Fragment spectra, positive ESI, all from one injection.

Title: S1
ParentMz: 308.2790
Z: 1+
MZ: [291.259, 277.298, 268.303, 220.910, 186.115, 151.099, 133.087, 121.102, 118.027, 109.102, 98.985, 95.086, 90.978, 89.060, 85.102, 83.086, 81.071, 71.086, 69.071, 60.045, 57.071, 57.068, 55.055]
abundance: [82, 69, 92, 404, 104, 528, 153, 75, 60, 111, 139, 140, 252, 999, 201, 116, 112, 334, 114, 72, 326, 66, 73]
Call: Likely formula C16H34O4 ([M+NH4]+, ion C16H38NO4+). Estimated probability 0.92. Retention 311 s.
Structure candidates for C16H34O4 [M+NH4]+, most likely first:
2-[2-(2-decoxyethoxy)ethoxy]ethanol, CCCCCCCCCCOCCOCCOCCO (49%)
2-[2-[2-(8-methylnonoxy)ethoxy]ethoxy]ethanol, CC(C)CCCCCCCOCCOCCOCCO (14%)
2-[2-[2-(3-methylnonoxy)ethoxy]ethoxy]ethanol, CCCCCCC(C)CCOCCOCCOCCO (6%)
2-[2-[2-(7-methylnonoxy)ethoxy]ethoxy]ethanol, CCC(C)CCCCCCOCCOCCOCCO (4%)
other (27%)
Fragment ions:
121.102 C9H13+
109.102 C8H13+
95.086 C7H11+
85.102 C6H13+
83.086 C6H11+
81.071 C6H9+
71.086 C5H11+
69.071 C5H9+
57.071 C4H9+
55.055 C4H7+

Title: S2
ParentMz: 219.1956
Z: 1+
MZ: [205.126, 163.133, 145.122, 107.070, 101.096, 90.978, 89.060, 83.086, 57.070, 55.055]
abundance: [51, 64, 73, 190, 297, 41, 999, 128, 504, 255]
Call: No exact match. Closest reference: Tetraethyleneglycol monobutyl ether, CCCCOCCOCCOCCOCCO ([M+H]+ 251.1853), shifted by -31.9898 (-O2). (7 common, 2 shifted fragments) Likely C12H26O3, observed as [M+H]+. Suggests two oxygens fewer. The scaffold is a hypothesis. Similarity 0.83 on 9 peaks. Retention 295 s.
Fragment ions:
163.133 C8H19O3+
145.122 C8H17O2+
107.070 C4H11O3+
101.096 C6H13O+
83.086 C6H11+
57.070 C4H9+
55.055 C4H7+

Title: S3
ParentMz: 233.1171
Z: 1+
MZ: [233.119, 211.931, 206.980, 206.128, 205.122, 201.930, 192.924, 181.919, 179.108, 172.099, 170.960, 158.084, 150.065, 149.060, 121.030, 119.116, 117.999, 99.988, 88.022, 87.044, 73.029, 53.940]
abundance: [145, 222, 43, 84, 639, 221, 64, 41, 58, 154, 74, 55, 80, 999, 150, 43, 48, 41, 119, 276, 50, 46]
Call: The ion is C14H17O3+. Estimated probability 0.90. Retention 231 s.
Fragment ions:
233.119 C14H17O3+ precursor
205.122 C13H17O2+
179.108 C11H15O2+
149.060 C9H9O2+
121.030 C7H5O2+
87.044 C4H7O2+
73.029 C3H5O2+

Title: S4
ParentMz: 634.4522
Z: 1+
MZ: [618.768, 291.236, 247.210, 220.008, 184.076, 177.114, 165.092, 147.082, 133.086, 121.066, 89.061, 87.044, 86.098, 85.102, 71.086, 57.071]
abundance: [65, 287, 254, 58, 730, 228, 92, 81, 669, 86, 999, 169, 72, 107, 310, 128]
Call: Level 4: C33H64NO10+. Retention 310 s.
Fragment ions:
220.008 C6H6NO8+
184.076 C12H10NO+
165.092 C10H13O2+
147.082 C10H11O+
133.086 C6H13O3+
121.066 C8H9O+
89.061 C4H9O2+
87.044 C4H7O2+
86.098 C5H12N+
85.102 C6H13+
71.086 C5H11+
57.071 C4H9+

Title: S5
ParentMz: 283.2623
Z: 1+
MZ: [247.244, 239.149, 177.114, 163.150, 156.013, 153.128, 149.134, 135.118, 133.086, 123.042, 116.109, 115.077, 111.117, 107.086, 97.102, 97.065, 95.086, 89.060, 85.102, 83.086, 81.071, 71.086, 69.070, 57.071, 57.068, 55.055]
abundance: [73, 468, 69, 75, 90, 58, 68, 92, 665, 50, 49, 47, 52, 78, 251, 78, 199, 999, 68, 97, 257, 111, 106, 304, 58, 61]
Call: The ion is C18H35O2+. Estimated probability 1.00. Retention 15 s.
Fragment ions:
247.244 C18H31+
153.128 C10H17O+
149.134 C11H17+
135.118 C10H15+
111.117 C8H15+
107.086 C8H11+
97.102 C7H13+
97.065 C6H9O+
95.086 C7H11+
85.102 C6H13+
83.086 C6H11+
81.071 C6H9+
71.086 C5H11+
69.070 C5H9+
57.071 C4H9+
55.055 C4H7+

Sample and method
Acquired on: Q Exactive
Preparation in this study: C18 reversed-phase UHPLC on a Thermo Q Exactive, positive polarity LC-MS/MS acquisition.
Method: C18 RP-UHPLC, positive mode, Q Exactive
Run type: pooled QC
Title: ONR HumanStudy
Tags: Sleep
